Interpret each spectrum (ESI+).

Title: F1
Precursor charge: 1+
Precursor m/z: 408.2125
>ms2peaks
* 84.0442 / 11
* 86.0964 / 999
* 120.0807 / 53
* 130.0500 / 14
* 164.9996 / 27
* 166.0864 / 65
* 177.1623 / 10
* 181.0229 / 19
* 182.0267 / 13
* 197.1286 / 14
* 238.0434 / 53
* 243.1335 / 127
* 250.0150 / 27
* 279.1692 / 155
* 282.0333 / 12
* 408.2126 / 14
Ion C20H30N3O6+, likely [M+H]+ of C20H29N3O6; structure open. Confidence 0.99. RT 2.8 min.
Annotated peaks: 86.0964 C5H12N+ | 120.0807 C8H10N+ | 166.0864 C9H12NO2+ | 243.1335 C11H19N2O4+ | 279.1692 C15H23N2O3+ | 408.2126 C20H30N3O6+ (precursor)
Possible structures for C20H29N3O6 [M+H]+ (probability): CC(C)CC(NC(=O)CCC(N)C(=O)O)C(=O)NC(Cc1ccccc1)C(=O)O (in silico) (0.20) | CCC(C)C(NC(=O)CCC(N)C(=O)O)C(=O)NC(Cc1ccccc1)C(=O)O (0.12) | something else (0.68)

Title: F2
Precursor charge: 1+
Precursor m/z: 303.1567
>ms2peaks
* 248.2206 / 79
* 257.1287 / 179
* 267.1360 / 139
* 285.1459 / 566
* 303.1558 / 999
Composition C16H24NaO4+; not identified further. Confidence 0.93. RT 3.4 min.
Annotated peaks: 285.1459 C16H22NaO3+ | 303.1558 C16H24NaO4+ (precursor)

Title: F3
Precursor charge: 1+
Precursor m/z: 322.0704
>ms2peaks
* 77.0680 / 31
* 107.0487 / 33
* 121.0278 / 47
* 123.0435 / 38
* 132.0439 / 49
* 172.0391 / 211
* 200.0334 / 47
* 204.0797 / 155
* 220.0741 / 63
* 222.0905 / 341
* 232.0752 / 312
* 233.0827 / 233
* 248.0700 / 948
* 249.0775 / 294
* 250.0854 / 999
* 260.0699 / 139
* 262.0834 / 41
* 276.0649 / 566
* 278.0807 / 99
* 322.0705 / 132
Ion C18H12NO5+, likely [M+H]+ of C18H11NO5; structure open. Confidence 0.92. RT 3.6 min.
Annotated peaks: 121.0278 C7H5O2+ | 132.0439 C8H6NO+ | 172.0391 C10H6NO2+ | 200.0334 C11H6NO3+ | 204.0797 C15H10N+ | 222.0905 C15H12NO+ | 232.0752 C16H10NO+ | 233.0827 C16H11NO+• | 248.0700 C16H10NO2+ | 249.0775 C16H11NO2+• | 250.0854 C16H12NO2+ | 260.0699 C17H10NO2+ | 276.0649 C17H10NO3+ | 278.0807 C17H12NO3+ | 322.0705 C18H12NO5+ (precursor)

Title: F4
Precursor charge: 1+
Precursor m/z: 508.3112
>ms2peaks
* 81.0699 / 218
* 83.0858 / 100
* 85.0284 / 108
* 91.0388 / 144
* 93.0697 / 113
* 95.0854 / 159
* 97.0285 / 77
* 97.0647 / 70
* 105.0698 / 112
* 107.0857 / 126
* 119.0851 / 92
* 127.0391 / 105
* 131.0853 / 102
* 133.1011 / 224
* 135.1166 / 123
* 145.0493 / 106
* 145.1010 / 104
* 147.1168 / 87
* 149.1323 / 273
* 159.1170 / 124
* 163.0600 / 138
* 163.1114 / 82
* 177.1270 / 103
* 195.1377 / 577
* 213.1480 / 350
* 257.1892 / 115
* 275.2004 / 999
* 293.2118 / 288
Ion C24H46NO10+, likely [M+NH4]+ of C24H42O10; structure open. Confidence 0.96. RT 3.2 min.
Annotated peaks: 81.0699 C6H9+ | 83.0858 C6H11+ | 85.0284 C4H5O2+ | 91.0388 C3H7O3+ | 93.0697 C7H9+ | 95.0854 C7H11+ | 97.0285 C5H5O2+ | 97.0647 C6H9O+ | 105.0698 C8H9+ | 107.0857 C8H11+ | 119.0851 C9H11+ | 127.0391 C6H7O3+ | 131.0853 C10H11+ | 133.1011 C10H13+ | 135.1166 C10H15+ | 145.0493 C6H9O4+ | 145.1010 C11H13+ | 147.1168 C11H15+ | 149.1323 C11H17+ | 159.1170 C12H15+ | 163.0600 C6H11O5+ | 163.1114 C11H15O+ | 177.1270 C12H17O+ | 195.1377 C12H19O2+ | 213.1480 C12H21O3+ | 257.1892 C18H25O+ | 275.2004 C18H27O2+

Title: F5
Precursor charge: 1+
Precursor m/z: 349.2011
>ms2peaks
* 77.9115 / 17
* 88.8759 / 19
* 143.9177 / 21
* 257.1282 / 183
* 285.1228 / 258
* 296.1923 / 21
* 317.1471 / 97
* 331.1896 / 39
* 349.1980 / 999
Unassigned. RT 3.4 min.

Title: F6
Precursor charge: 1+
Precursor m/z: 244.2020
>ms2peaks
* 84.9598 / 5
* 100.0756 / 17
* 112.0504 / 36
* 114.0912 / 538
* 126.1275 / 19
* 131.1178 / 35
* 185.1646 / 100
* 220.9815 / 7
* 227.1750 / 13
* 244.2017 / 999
Composition C12H26N3O2+; not identified further. Likely class: Carboxylic acids and derivatives. Confidence 1.00. RT 0.4 min.
Annotated peaks: 112.0504 C4H6N3O+ | 114.0912 C6H12NO+ | 131.1178 C6H15N2O+ | 185.1646 C10H21N2O+ | 244.2017 C12H26N3O2+ (precursor)

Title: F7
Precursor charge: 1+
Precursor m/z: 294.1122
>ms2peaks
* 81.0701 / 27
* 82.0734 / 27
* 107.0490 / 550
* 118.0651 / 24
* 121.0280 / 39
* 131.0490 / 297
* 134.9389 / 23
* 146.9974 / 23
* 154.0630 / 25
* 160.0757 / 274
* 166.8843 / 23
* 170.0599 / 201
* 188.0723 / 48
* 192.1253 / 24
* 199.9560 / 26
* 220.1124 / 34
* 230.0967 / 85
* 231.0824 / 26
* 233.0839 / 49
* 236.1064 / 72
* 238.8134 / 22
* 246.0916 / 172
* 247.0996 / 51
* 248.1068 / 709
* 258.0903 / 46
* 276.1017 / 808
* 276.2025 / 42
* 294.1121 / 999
Ion C18H16NO3+, likely [M+H]+ of C18H15NO3; structure open. Confidence 0.86. RT 3.0 min.
Annotated peaks: 107.0490 C7H7O+ | 121.0280 C7H5O2+ | 131.0490 C9H7O+ | 160.0757 C10H10NO+ | 170.0599 C11H8NO+ | 220.1124 C16H14N+ | 230.0967 C17H12N+ | 236.1064 C16H14NO+ | 246.0916 C17H12NO+ | 248.1068 C17H14NO+ | 258.0903 C18H12NO+ | 276.1017 C18H14NO2+ | 294.1121 C18H16NO3+ (precursor)

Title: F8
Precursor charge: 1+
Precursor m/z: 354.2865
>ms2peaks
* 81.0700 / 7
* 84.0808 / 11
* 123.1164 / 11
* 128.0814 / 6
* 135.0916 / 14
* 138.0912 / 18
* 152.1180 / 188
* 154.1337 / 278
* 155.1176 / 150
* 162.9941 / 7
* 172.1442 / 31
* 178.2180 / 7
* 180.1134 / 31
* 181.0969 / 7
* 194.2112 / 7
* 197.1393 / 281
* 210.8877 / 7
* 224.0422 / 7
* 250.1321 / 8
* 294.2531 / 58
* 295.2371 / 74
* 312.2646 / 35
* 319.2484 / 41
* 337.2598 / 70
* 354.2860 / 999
Ion C18H36N5O2+; neutral C18H35N5O2, RDBE 4; structure open. RT 3.4 min.
Annotated peaks: 135.0916 C8H11N2+ | 138.0912 C8H12NO+ | 152.1180 C8H14N3+ | 154.1337 C8H16N3+ | 155.1176 C8H15N2O+ | 172.1442 C8H18N3O+ | 180.1134 C9H14N3O+ | 197.1393 C9H17N4O+ | 294.2531 C17H32N3O+ | 295.2371 C17H31N2O2+ | 312.2646 C17H34N3O2+ | 319.2484 C18H31N4O+ | 337.2598 C18H33N4O2+ | 354.2860 C18H36N5O2+ (precursor)

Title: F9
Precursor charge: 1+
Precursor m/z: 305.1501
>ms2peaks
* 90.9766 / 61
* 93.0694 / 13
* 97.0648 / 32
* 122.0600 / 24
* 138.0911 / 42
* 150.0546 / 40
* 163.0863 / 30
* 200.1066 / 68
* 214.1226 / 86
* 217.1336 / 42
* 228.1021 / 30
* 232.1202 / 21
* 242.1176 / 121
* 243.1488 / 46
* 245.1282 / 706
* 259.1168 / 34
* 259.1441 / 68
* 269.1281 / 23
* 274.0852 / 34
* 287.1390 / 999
Ion C16H21N2O4+, likely [M+H]+ of C16H20N2O4; structure open. Confidence 0.98. RT 3.0 min.
Annotated peaks: 138.0911 C8H12NO+ | 150.0546 C8H8NO2+ | 200.1066 C13H14NO+ | 214.1226 C14H16NO+ | 217.1336 C13H17N2O+ | 242.1176 C15H16NO2+ | 243.1488 C15H19N2O+ | 245.1282 C14H17N2O2+ | 259.1441 C15H19N2O2+ | 287.1390 C16H19N2O3+
Possible structures for C16H20N2O4 [M+H]+ (probability): CCC1=C(C=C2NC(=O)C(CCC(=O)O)=C2C)NC(=O)C1C (0.15) | CCC1C(=O)NC(C=C2NC(=O)C(CCC(=O)O)=C2C)=C1C (0.14) | something else (0.71)

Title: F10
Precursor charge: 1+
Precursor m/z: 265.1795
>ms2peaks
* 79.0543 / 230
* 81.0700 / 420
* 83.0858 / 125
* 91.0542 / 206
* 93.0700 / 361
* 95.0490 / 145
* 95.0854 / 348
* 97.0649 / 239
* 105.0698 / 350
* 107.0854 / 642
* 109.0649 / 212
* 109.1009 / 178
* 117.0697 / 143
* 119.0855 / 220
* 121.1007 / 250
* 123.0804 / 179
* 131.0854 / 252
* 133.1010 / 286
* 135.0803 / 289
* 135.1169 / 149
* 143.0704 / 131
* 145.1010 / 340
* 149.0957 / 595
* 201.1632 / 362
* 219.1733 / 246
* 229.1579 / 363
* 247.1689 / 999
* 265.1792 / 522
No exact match. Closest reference: FA 18:2;O3 ([M+H-2H2O]+ 293.2111), shifted by -28.0313 (-C2H4). Ion formula C16H25O3+. The scaffold is a hypothesis. RT 3.1 min.
Annotated peaks: 79.0543 C6H7+ | 81.0700 C6H9+ | 83.0858 C6H11+ | 91.0542 C7H7+ | 93.0700 C7H9+ | 95.0490 C6H7O+ | 95.0854 C7H11+ | 97.0649 C6H9O+ | 105.0698 C8H9+ | 107.0854 C8H11+ | 109.0649 C7H9O+ | 109.1009 C8H13+ | 117.0697 C9H9+ | 119.0855 C9H11+ | 121.1007 C9H13+ | 123.0804 C8H11O+ | 131.0854 C10H11+ | 133.1010 C10H13+ | 135.0803 C9H11O+ | 135.1169 C10H15+ | 145.1010 C11H13+ | 149.0957 C10H13O+ | 201.1632 C15H21+ | 219.1733 C15H23O+ | 229.1579 C16H21O+ | 247.1689 C16H23O2+ | 265.1792 C16H25O3+ (precursor)

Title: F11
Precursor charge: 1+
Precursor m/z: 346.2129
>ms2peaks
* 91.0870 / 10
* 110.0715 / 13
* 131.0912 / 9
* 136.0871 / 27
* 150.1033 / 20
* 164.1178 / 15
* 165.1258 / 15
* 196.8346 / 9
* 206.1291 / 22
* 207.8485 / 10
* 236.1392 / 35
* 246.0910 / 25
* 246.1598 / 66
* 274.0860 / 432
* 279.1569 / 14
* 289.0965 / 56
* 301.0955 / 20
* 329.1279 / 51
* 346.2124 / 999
No confident match or formula. RT 2.7 min.

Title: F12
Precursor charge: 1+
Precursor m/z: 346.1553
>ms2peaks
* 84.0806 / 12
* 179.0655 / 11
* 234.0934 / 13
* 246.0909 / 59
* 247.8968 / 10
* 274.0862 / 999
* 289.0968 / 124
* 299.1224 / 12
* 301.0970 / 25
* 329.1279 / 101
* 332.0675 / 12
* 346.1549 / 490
Ion C21H20N3O2+, likely [M+H]+ of C21H19N3O2; structure open. Confidence 0.72. RT 2.3 min.
Annotated peaks: 246.0909 C17H12NO+ | 274.0862 C18H12NO2+ | 289.0968 C18H13N2O2+ | 329.1279 C21H17N2O2+ | 346.1549 C21H20N3O2+ (precursor)

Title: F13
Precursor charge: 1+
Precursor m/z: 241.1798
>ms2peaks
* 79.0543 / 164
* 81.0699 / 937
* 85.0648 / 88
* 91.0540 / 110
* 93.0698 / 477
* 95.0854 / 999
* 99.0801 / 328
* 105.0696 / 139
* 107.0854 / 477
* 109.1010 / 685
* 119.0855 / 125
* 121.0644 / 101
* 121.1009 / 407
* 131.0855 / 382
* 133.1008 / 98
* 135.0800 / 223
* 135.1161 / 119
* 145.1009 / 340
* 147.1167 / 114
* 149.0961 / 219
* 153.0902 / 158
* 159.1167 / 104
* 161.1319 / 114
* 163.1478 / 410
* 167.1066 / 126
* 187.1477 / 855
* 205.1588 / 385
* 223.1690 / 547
Composition C14H25O3+; not identified further. Confidence 1.00. RT 3.2 min.
Annotated peaks: 79.0543 C6H7+ | 81.0699 C6H9+ | 85.0648 C5H9O+ | 91.0540 C7H7+ | 93.0698 C7H9+ | 95.0854 C7H11+ | 99.0801 C6H11O+ | 105.0696 C8H9+ | 107.0854 C8H11+ | 109.1010 C8H13+ | 119.0855 C9H11+ | 121.0644 C8H9O+ | 121.1009 C9H13+ | 131.0855 C10H11+ | 135.1161 C10H15+ | 145.1009 C11H13+ | 147.1167 C11H15+ | 153.0902 C9H13O2+ | 159.1167 C12H15+ | 161.1319 C12H17+ | 163.1478 C12H19+ | 167.1066 C10H15O2+ | 187.1477 C14H19+ | 205.1588 C14H21O+ | 223.1690 C14H23O2+

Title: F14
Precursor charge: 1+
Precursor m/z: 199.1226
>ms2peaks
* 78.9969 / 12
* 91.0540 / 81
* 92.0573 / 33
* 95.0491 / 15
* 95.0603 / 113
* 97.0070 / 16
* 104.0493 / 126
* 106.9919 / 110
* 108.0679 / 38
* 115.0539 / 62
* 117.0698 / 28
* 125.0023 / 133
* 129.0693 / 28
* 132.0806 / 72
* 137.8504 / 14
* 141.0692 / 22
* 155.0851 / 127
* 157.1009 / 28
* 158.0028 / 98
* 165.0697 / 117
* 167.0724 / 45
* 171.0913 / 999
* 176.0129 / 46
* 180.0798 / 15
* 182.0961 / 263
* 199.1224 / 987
Composition C13H15N2+; not identified further. Confidence 0.96. RT 3.3 min.
Annotated peaks: 91.0540 C7H7+ | 95.0603 C5H7N2+ | 104.0493 C7H6N+ | 115.0539 C9H7+ | 132.0806 C9H10N+ | 155.0851 C12H11+ | 171.0913 C11H11N2+ | 182.0961 C13H12N+ | 199.1224 C13H15N2+ (precursor)

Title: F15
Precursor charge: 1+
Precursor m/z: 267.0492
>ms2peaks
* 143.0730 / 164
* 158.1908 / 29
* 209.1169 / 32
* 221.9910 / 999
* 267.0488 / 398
Ion C12H16BrN2+, likely [M+H]+ of C12H15BrN2; structure open. Confidence 0.99. RT 2.9 min.
Annotated peaks: 143.0730 C10H9N+• | 221.9910 C10H9BrN+ | 267.0488 C12H16BrN2+ (precursor)
Possible structures for C12H15BrN2 [M+H]+ (probability): 5-Bromo-DMT, CN(C)CCc1c[nH]c2ccc(Br)cc12 (0.25) | 2-(6-bromo-1H-indol-3-yl)-N,N-dimethylethanamine, CN(C)CCc1c[nH]c2cc(Br)ccc12 (0.07) | something else (0.68)

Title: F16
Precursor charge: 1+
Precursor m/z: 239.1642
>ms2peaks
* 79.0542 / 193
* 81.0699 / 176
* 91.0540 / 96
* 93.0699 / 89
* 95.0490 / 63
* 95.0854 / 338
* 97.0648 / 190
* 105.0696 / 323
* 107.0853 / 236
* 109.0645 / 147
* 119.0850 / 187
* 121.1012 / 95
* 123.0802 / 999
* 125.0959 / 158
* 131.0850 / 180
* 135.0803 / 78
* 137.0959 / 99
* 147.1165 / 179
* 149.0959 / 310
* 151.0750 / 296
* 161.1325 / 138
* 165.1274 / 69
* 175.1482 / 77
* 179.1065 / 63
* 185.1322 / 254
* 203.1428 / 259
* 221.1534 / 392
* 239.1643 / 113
Ion C14H23O3+, likely [M+H]+ of C14H22O3; structure open. Confidence 0.85. RT 3.3 min.
Annotated peaks: 79.0542 C6H7+ | 81.0699 C6H9+ | 91.0540 C7H7+ | 93.0699 C7H9+ | 95.0490 C6H7O+ | 95.0854 C7H11+ | 97.0648 C6H9O+ | 105.0696 C8H9+ | 107.0853 C8H11+ | 109.0645 C7H9O+ | 119.0850 C9H11+ | 121.1012 C9H13+ | 123.0802 C8H11O+ | 125.0959 C8H13O+ | 131.0850 C10H11+ | 135.0803 C9H11O+ | 137.0959 C9H13O+ | 147.1165 C11H15+ | 149.0959 C10H13O+ | 151.0750 C9H11O2+ | 161.1325 C12H17+ | 165.1274 C11H17O+ | 175.1482 C13H19+ | 179.1065 C11H15O2+ | 185.1322 C14H17+ | 203.1428 C14H19O+ | 221.1534 C14H21O2+ | 239.1643 C14H23O3+ (precursor)

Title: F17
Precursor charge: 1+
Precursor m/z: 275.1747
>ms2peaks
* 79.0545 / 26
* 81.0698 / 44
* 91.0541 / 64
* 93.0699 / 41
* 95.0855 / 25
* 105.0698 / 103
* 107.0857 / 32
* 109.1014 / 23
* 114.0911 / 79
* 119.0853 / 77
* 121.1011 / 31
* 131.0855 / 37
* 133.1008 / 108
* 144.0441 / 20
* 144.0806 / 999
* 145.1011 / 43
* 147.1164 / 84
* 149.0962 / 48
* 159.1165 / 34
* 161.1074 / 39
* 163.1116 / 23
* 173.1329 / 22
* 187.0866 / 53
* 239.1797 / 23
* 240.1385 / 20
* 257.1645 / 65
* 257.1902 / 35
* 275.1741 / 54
Ion C16H23N2O2+, likely [M+H]+ of C16H22N2O2; structure open. Confidence 0.97. RT 3.5 min.
Annotated peaks: 81.0698 C6H9+ | 91.0541 C7H7+ | 93.0699 C7H9+ | 105.0698 C8H9+ | 114.0911 C6H12NO+ | 119.0853 C9H11+ | 133.1008 C10H13+ | 144.0806 C10H10N+ | 145.1011 C11H13+ | 147.1164 C11H15+ | 149.0962 C10H13O+ | 187.0866 C11H11N2O+ | 257.1645 C16H21N2O+ | 275.1741 C16H23N2O2+ (precursor)
Possible structures for C16H22N2O2 [M+H]+ (probability): CCCC(O)CC(=O)NCCc1c[nH]c2ccccc12 (in silico) (0.14) | 3-hydroxy-N-[2-(1H-indol-3-yl)ethyl]-4-methylpentanamide, CC(C)C(O)CC(=O)NCCc1c[nH]c2ccccc12 (in silico) (0.07) | 6-hydroxy-N-[2-(1H-indol-3-yl)ethyl]hexanamide, O=C(CCCCCO)NCCc1c[nH]c2ccccc12 (0.04) | something else (0.75)

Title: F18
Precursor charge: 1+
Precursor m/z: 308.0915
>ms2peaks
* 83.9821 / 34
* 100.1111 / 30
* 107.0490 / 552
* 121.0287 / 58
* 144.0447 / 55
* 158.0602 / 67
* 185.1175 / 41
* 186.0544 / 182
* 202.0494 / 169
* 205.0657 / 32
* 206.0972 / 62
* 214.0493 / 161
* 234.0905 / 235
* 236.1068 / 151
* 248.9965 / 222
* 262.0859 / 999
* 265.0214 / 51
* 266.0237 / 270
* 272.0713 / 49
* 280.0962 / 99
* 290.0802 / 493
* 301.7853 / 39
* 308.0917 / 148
Ion C18H14NO4+, likely [M+H]+ of C18H13NO4; structure open. Confidence 0.76. RT 2.9 min.
Annotated peaks: 107.0490 C7H7O+ | 121.0287 C7H5O2+ | 144.0447 C9H6NO+ | 158.0602 C10H8NO+ | 186.0544 C11H8NO2+ | 202.0494 C11H8NO3+ | 206.0972 C15H12N+ | 214.0493 C12H8NO3+ | 234.0905 C16H12NO+ | 236.1068 C16H14NO+ | 262.0859 C17H12NO2+ | 272.0713 C18H10NO2+ | 280.0962 C17H14NO3+ | 290.0802 C18H12NO3+ | 308.0917 C18H14NO4+ (precursor)

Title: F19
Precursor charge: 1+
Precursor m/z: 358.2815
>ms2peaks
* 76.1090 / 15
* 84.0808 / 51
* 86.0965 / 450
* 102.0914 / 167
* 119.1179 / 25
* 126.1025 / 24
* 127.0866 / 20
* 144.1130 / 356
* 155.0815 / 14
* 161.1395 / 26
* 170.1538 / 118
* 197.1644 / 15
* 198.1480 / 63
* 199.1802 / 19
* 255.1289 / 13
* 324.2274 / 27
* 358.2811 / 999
Ion C17H36N5O3+, likely [M+H]+ of C17H35N5O3; structure open. Likely class: Carboxylic acids and derivatives. Confidence 0.96. RT 2.6 min.
Annotated peaks: 84.0808 C5H10N+ | 86.0965 C5H12N+ | 102.0914 C5H12NO+ | 119.1179 C5H15N2O+ | 126.1025 C6H12N3+ | 127.0866 C6H11N2O+ | 144.1130 C6H14N3O+ | 161.1395 C6H17N4O+ | 170.1538 C10H20NO+ | 198.1480 C11H20NO2+ | 199.1802 C11H23N2O+ | 358.2811 C17H36N5O3+ (precursor)
Possible structures for C17H35N5O3 [M+H]+ (probability): CC(C)CC(=O)NC(CC(C)C)C(=O)NC(CO)CCCNC(=N)N (in silico) (0.13) | CCC(C)C(NC(=O)CC(C)C)C(=O)NC(CO)CCCNC(=N)N (in silico) (0.03) | something else (0.84)

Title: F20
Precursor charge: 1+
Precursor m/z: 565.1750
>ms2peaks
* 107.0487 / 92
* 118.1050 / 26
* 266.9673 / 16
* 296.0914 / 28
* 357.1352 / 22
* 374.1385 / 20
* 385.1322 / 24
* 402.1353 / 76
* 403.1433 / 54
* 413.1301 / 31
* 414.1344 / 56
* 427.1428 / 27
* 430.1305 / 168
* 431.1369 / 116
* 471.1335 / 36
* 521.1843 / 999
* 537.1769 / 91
Unassigned. RT 3.6 min.

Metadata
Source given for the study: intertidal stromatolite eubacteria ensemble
Mass spectrometer: Q Exactive
Preparation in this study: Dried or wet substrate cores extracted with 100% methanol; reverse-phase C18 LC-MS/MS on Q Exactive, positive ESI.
This injection: time: day 2; material: stromatolite substrate core; method: C18 reverse phase, positive ESI, Q Exactive; setting: Lower of pool; extract: methanol (100%); core depth: middle
Dataset: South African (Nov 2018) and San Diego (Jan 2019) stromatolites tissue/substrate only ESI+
